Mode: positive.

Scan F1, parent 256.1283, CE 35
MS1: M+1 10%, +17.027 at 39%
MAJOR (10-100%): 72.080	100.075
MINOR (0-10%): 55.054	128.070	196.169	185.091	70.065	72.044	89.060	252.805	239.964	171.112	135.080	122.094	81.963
Composition C11H18N3O4+; not identified further. Elutes at 3.6 min.
Assigned peaks: m/z 185.091 C8H13N2O3+ (loss of C3H5NO) | m/z 128.070 C6H10NO2+ | m/z 100.075 C5H10NO+ | m/z 72.080 C4H10N+ | m/z 55.054 C4H7+

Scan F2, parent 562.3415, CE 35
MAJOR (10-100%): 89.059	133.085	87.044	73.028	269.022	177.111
Ion C24H52NO13+, likely [M+NH4]+ of C24H48O13; structure open. Elutes at 3.6 min.
Candidates for C24H48O13 [M+NH4]+, with the chance of each: COC(=O)CCOCCOCCOCCOCCOCCOCCOCCOCCOCCOCCO 0.23 | O=C(O)CCCOCCOCCOCCOCCOCCOCCOCCOCCOCCOCCO (in silico) 0.04 | none of these 0.73
Assigned peaks: m/z 177.111 C8H17O4+ | m/z 133.085 C6H13O3+ | m/z 89.059 C4H9O2+ | m/z 87.044 C4H7O2+ | m/z 73.028 C3H5O2+

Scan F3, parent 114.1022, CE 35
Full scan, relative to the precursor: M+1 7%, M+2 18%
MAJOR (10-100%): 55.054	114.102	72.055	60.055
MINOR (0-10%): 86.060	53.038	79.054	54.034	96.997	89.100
Ion C5H12N3+, likely [M+H]+ of C5H11N3; structure open. Class: Organonitrogen compounds. Elutes at 3.6 min.
Candidates for C5H11N3 [M+H]+, with the chance of each: 2-but-3-enylguanidine, C=CCCN=C(N)N 0.34 | 2-(cyclopropylmethyl)guanidine, NC(N)=NCC1CC1 0.05 | none of these 0.61
Assigned peaks: m/z 114.102 C5H12N3+ (precursor) | m/z 55.054 C4H7+ (loss of CH5N3) | m/z 54.034 C3H4N+ (loss of C2H8N2) | m/z 53.038 C4H5+ (loss of CH7N3)

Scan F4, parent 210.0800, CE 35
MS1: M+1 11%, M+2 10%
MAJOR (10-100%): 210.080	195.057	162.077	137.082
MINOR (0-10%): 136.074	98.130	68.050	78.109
Ion C8H12N5S+, likely [M+H]+ of C8H11N5S; structure open. Class: Imidazopyrimidines. Elutes at 3.6 min.
Candidates, with the chance of each: 3,7-dimethyl-2-methylsulfanylpurin-6-imine, CSc1nc(=N)c2c(ncn2C)n1C as [M+H]+ 0.21 | 7,9-dimethyl-6-methylsulfanylpurin-9-ium-2-amine, CSc1nc(N)nc2c1n(C)c[n+]2C as [M]+ 0.03 | none of these 0.76
Assigned peaks: m/z 210.080 C8H12N5S+ (precursor) | m/z 195.057 C7H9N5S+• | m/z 162.077 C7H8N5+ (loss of CH4S) | m/z 137.082 C6H9N4+ (loss of C2H3NS) | m/z 136.074 C6H8N4+• | m/z 68.050 C4H6N+

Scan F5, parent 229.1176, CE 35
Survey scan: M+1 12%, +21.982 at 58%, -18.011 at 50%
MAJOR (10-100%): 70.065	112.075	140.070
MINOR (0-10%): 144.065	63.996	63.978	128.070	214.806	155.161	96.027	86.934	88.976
Ion C10H17N2O4+, likely [M+H]+ of C10H16N2O4; structure open. Elutes at 3.6 min.
Candidates for C10H16N2O4 [M+H]+, with the chance of each: CC(=O)N1CCCC1C(=O)NC(C)C(=O)O (in silico) 0.11 | none of these 0.89
Assigned peaks: m/z 144.065 C6H10NO3+ (loss of C4H7NO) | m/z 140.070 C7H10NO2+ (loss of C3H7NO2) | m/z 128.070 C6H10NO2+ | m/z 112.075 C6H10NO+ | m/z 70.065 C4H8N+

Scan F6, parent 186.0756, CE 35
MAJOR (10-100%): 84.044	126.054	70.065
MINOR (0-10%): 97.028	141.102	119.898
Composition C8H12NO4+; not identified further. Elutes at 3.6 min.
Assigned peaks: m/z 126.054 C6H8NO2+ (loss of C2H4O2) | m/z 97.028 C5H5O2+ (loss of C3H7NO2) | m/z 84.044 C4H6NO+ | m/z 70.065 C4H8N+

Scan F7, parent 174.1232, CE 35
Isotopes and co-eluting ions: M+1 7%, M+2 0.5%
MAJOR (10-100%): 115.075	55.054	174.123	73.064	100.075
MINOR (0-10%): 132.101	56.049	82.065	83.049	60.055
Ion C7H16N3O2+, likely [M+H]+ of C7H15N3O2; structure open. Elutes at 3.6 min.
Assigned peaks: m/z 174.123 C7H16N3O2+ (precursor) | m/z 132.101 C6H14NO2+ (loss of CH2N2) | m/z 115.075 C6H11O2+ (loss of CH5N3) | m/z 100.075 C5H10NO+ (loss of C2H6N2O) | m/z 82.065 C5H8N+ (loss of C2H8N2O2) | m/z 73.064 C4H9O+ | m/z 56.049 C3H6N+ | m/z 55.054 C4H7+

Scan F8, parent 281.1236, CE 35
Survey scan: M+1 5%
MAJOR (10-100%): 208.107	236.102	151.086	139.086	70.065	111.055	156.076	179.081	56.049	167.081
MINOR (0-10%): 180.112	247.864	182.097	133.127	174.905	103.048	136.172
Composition C12H17N4O4+; not identified further. Class: Carboxylic acids and derivatives. Elutes at 3.6 min.
Assigned peaks: m/z 236.102 C11H14N3O3+ (loss of CH3NO) | m/z 208.107 C10H14N3O2+ (loss of C2H3NO2) | m/z 180.112 C9H14N3O+ | m/z 179.081 C9H11N2O2+ | m/z 167.081 C8H11N2O2+ | m/z 156.076 C6H10N3O2+ | m/z 151.086 C8H11N2O+ | m/z 139.086 C7H11N2O+ | m/z 111.055 C5H7N2O+ | m/z 70.065 C4H8N+ | m/z 56.049 C3H6N+

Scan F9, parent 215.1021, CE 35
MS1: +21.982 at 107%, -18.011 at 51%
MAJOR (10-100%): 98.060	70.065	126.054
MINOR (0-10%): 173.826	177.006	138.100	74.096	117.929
Ion C9H15N2O4+, likely [M+H]+ of C9H14N2O4; structure open. Class: Carboxylic acids and derivatives. Elutes at 3.6 min.
Candidates for C9H14N2O4 [M+H]+, with the chance of each: CC(NC(=O)C1CCCN1C=O)C(=O)O (in silico) 0.19 | none of these 0.81
Assigned peaks: m/z 126.054 C6H8NO2+ (loss of C3H7NO2) | m/z 98.060 C5H8NO+ | m/z 74.096 C4H12N+ | m/z 70.065 C4H8N+

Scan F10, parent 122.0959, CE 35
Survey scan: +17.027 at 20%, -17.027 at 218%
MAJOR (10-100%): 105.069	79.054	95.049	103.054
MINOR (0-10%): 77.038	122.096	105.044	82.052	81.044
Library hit: Phenethylamine; C8H11N; [M+H]+; NCCc1ccccc1. Belongs to Benzenoids / Benzene and substituted derivatives. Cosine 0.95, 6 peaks. Elutes at 3.6 min.
Assigned peaks: m/z 122.096 C8H12N+ (precursor) | m/z 105.069 C8H9+ (loss of NH3) | m/z 79.054 C6H7+ (loss of C2H5N) | m/z 77.038 C6H5+ phenyl

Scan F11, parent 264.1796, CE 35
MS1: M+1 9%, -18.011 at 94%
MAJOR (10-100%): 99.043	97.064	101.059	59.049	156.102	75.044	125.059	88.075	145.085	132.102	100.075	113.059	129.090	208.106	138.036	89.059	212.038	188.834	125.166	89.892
Composition C12H26NO5+; not identified further. Elutes at 3.6 min.
Assigned peaks: m/z 145.085 C7H13O3+ | m/z 132.102 C6H14NO2+ | m/z 129.090 C7H13O2+ | m/z 125.059 C7H9O2+ | m/z 113.059 C6H9O2+ | m/z 101.059 C5H9O2+ | m/z 100.075 C5H10NO+ | m/z 99.043 C5H7O2+ | m/z 97.064 C6H9O+ | m/z 89.059 C4H9O2+ | m/z 88.075 C4H10NO+ | m/z 75.044 C3H7O2+ | m/z 59.049 C3H7O+

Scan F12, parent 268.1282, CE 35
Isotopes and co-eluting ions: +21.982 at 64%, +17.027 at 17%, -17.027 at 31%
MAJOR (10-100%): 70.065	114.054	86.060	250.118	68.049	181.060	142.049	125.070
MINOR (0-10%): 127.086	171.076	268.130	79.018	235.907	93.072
Ion C12H18N3O4+, likely [M+H]+ of C12H17N3O4; structure open. Elutes at 3.6 min.
Assigned peaks: m/z 268.130 C12H18N3O4+ (precursor) | m/z 250.118 C12H16N3O3+ (loss of H2O) | m/z 181.060 C8H9N2O3+ (loss of C4H9NO) | m/z 171.076 C7H11N2O3+ (loss of C5H7NO) | m/z 142.049 C6H8NO3+ | m/z 127.086 C6H11N2O+ | m/z 125.070 C6H9N2O+ | m/z 114.054 C5H8NO2+ | m/z 86.060 C4H8NO+ | m/z 79.018 C5H3O+ | m/z 70.065 C4H8N+ | m/z 68.049 C4H6N+

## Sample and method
Organism or sample type: Homo sapiens
Instrument: Obitrap ID-X Tribrid
Study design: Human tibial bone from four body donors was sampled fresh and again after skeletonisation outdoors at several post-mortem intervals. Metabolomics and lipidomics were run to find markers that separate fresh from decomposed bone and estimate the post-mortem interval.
Material: tibial bone
Clinical group: deceased body donor
Method: HILIC, positive ESI, metabolomics
Decomposition stage: Skeletonised
Time: 834 days post-mortem
Study: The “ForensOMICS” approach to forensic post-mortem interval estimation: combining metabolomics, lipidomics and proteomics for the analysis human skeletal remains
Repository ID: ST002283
